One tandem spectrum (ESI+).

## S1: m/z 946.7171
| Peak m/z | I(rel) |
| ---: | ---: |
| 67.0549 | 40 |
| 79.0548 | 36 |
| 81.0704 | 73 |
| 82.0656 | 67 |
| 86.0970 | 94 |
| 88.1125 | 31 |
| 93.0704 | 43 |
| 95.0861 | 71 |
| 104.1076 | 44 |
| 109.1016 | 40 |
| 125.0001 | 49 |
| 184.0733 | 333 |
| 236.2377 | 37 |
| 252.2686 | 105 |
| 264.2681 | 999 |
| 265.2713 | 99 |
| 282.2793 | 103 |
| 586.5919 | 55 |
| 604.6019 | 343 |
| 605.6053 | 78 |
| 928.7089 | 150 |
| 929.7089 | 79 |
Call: Ion C52H100NO13+; neutral C52H99NO13, RDBE 4; structure open. Eluted at 10.9 min.
Peak formulas, by exact mass: m/z 81.0704 C6H9+; m/z 82.0656 C5H8N+; m/z 86.0970 C5H12N+; m/z 93.0704 C7H9+; m/z 95.0861 C7H11+; m/z 104.1076 C5H14NO+; m/z 109.1016 C8H13+; m/z 252.2686 C17H34N+; m/z 264.2681 C18H34N+; m/z 282.2793 C18H36NO+; m/z 586.5919 C40H76NO+; m/z 604.6019 C40H78NO2+; m/z 928.7089 C52H98NO12+ (H2O lost)

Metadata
Sample origin: Homo sapiens
Preparation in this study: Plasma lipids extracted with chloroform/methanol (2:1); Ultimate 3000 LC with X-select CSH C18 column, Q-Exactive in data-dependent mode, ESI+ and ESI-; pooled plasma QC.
Run details: extract: chloroform/methanol (2:1); material: plasma
Data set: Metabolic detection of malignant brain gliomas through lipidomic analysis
